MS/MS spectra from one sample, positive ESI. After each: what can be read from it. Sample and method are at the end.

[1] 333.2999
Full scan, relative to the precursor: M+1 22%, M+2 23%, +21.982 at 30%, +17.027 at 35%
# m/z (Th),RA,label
57.034,1383,C3H5O+
57.070,9937,C4H9+
59.049,2751,C3H7O+
71.085,10000,C5H11+
83.086,1367,C6H11+
85.101,9565,C6H13+
89.060,3428,
95.086,1997,C7H11+
97.064,1395,C6H9O+
151.097,1239,C6H15O4+
Likely formula C19H40O4 ([M+H]+, ion C19H41O4+). Confidence 0.96. RT 3.5 min. Collision energy 30.

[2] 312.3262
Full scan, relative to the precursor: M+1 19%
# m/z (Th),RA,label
133.977,533,
251.737,520,
270.279,5298,C17H36NO+
312.326,10000,precursor
Composition C20H42NO+; not identified further. Confidence 0.99. RT 3.6 min. Collision energy 30.

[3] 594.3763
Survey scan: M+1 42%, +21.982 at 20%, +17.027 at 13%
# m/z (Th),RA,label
184.073,10000,C5H15NO4P+
209.012,280,
209.222,248,
453.324,1135,
499.439,279,
594.374,579,precursor
Composition C29H57NO9P+; not identified further. Class: Glycerophospholipids. Confidence 0.91. RT 3.6 min. Collision energy 30.

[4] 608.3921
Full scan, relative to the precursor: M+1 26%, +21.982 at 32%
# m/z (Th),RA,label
86.096,250,
123.116,153,
184.073,10000,C5H15NO4P+
185.077,281,
467.328,645,C27H48O4P+
608.395,289,precursor
Composition C30H59NO9P+; not identified further. Class: Glycerophospholipids. Confidence 0.96. RT 3.7 min. Collision energy 30.

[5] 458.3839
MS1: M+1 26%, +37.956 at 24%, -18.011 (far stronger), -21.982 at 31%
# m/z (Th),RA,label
59.060,2327,
88.112,1599,
88.911,1099,
93.900,1050,
97.102,1320,C7H13+
109.101,1337,C8H13+
117.055,6387,C5H9O3+
265.250,1786,
339.289,2345,C21H39O3+
381.300,10000,C23H41O4+
Ion formula probably C26H52NO5+. Confidence 0.62. RT 3.7 min. Collision energy 30.

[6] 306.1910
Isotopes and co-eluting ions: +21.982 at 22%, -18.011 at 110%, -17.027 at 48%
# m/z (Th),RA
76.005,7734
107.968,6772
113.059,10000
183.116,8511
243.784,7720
No annotation. RT 3.7 min. Collision energy 30.

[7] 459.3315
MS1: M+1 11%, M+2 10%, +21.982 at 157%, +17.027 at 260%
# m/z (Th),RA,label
59.060,4531,
88.004,2754,
117.055,6353,C5H9O3+
339.286,3762,
381.300,10000,C23H41O4+
389.955,2703,
Likely formula C25H46O7 ([M+H]+, ion C25H47O7+). This ion alone may not settle the call. Confidence 0.92. RT 3.8 min. Collision energy 30.

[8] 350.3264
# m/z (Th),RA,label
64.949,955,
71.085,1096,C5H11+
89.059,10000,
95.042,939,
124.863,946,
133.086,3923,
151.097,8643,C6H15O4+
328.695,1178,
Likely formula C19H40O4 ([M+NH4]+, ion C19H44NO4+). Class: Organooxygen compounds. Confidence 0.92. RT 3.9 min. Collision energy 30.
Ranked candidates for C19H40O4 [M+NH4]+: 2-[2-(2-tridecoxyethoxy)ethoxy]ethanol, CCCCCCCCCCCCCOCCOCCOCCO: 50% | 2-[2-(2-tridecan-2-yloxyethoxy)ethoxy]ethanol, CCCCCCCCCCCC(C)OCCOCCOCCO: 9% | something else: 41%

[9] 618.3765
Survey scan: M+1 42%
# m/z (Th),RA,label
85.101,706,C6H13+
109.065,782,C7H9O+
123.117,685,C9H15+
130.866,446,
137.060,5815,C8H9O2+
184.074,936,C5H15NO4P+
285.763,534,
465.354,718,
477.357,10000,C29H49O5+
610.038,497,
Composition C31H57NO9P+; not identified further. Class: Glycerophospholipids. Confidence 0.96. RT 4.1 min. Collision energy 30.

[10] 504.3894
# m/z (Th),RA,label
56.983,3328,
58.084,3042,
69.962,3057,
88.112,8042,
102.128,4177,
131.070,10000,C6H11O3+
254.866,3770,
305.726,3123,
339.291,7075,C24H37N+•
461.264,5596,
469.351,4980,C27H49O6+
Composition C27H54NO7+; not identified further. Confidence 0.99. RT 4.2 min. Collision energy 30.

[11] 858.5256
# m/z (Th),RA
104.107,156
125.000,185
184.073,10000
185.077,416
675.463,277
Composition C46H78NNaO10P+; not identified further. Class: Glycerophospholipids. This ion alone may not settle the call. Confidence 0.94. RT 4.3 min. Collision energy 30.

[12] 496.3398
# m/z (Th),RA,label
62.060,1179,C2H8NO+
63.958,781,
88.112,1328,C5H14N+
89.060,2812,
133.086,3533,
177.112,1197,
283.175,1600,
355.321,10000,C22H43O3+
492.039,889,
Composition C24H51NO7P+; not identified further. Class: Glycerophospholipids. Confidence 1.00. RT 4.4 min. Collision energy 30.

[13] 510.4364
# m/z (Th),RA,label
54.991,1478,
57.070,1377,C4H9+
71.001,1394,
71.086,2062,C5H11+
83.086,1656,C6H11+
85.101,2295,C6H13+
87.959,1305,
88.112,3555,
89.059,10000,
104.107,3330,
116.987,1477,
133.085,6772,
167.980,2676,
177.113,1740,
340.182,1621,
449.242,4048,
Composition C27H60NO7+; not identified further. Confidence 0.96. RT 4.5 min. Collision energy 30.

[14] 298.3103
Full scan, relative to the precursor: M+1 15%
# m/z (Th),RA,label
195.926,210,
201.014,198,
234.039,210,
256.263,2058,C16H34NO+
298.310,10000,precursor
Composition C19H40NO+; not identified further. Confidence 0.99. RT 4.8 min. Collision energy 30.

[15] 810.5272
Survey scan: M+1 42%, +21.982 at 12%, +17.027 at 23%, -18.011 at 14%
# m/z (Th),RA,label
86.096,471,C5H12N+
95.086,169,
117.924,172,
121.102,196,
184.052,269,
184.073,10000,
185.077,311,
249.050,166,
339.292,363,
393.298,379,
627.457,803,
669.467,232,
751.448,402,
757.577,176,
810.520,419,precursor
Composition C42H78NNaO10P+; not identified further. Class: Glycerophospholipids. This ion alone may not settle the call. Confidence 0.92. RT 4.9 min. Collision energy 30.

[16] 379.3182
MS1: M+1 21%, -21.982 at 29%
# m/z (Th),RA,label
57.070,397,C4H9+
83.011,802,C2H4NaO2+
99.044,450,C5H7O2+
163.966,441,
379.320,10000,precursor
Likely formula C22H44O3 ([M+Na]+, ion C22H44NaO3+). This ion alone may not settle the call. Confidence 0.91. RT 4.9 min. Collision energy 30.

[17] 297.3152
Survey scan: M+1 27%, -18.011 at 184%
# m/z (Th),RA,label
57.070,7734,C4H9+
69.070,9399,C5H9+
83.086,8486,C6H11+
97.101,10000,C7H13+
109.101,5884,C8H13+
111.117,7349,C8H15+
114.847,4363,
123.080,4724,
149.132,4329,
279.232,5522,
Likely formula C20H40O ([M+H]+, ion C20H41O+). Confidence 0.97. RT 4.9 min. Collision energy 30.
Ranked candidates for C20H40O [M+H]+: phytol, CC(=CCO)CCCC(C)CCCC(C)CCCC(C)C: 29% | 17-methylnonadecan-2-one, CCC(C)CCCCCCCCCCCCCCC(C)=O: 12% | 10-methylnonadecan-2-one, CCCCCCCCCC(C)CCCCCCCC(C)=O: 10% | 13-methylnonadecan-2-one, CCCCCCC(C)CCCCCCCCCCC(C)=O: 7% | 2-eicosanone, CCCCCCCCCCCCCCCCCCC(C)=O: 7% | something else: 35%

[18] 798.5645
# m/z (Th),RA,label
86.096,455,C5H12N+
142.874,175,
143.106,188,
184.052,338,
184.073,10000,C5H15NO4P+
185.077,555,
279.927,192,
400.840,209,
457.523,192,
527.364,183,
532.141,237,
533.304,232,
Likely formula C44H80NO9P ([M+H]+, ion C44H81NO9P+). Class: Glycerophospholipids. Confidence 0.91. RT 5.2 min. Collision energy 30.

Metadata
Organism or sample type: Caenorhabditis elegans
Mass spectrometer: Thermo Orbitrap ID-X Tribrid
Sample metadata: genotype: osm-8(dr170) mutant; material: whole worms (day 1 adults); time: day 1 adult; medium: NGM plates with OP50, 51 mM NaCl; method: positive mode lipidomics, C18; sample source: C.Elegans tissue
Data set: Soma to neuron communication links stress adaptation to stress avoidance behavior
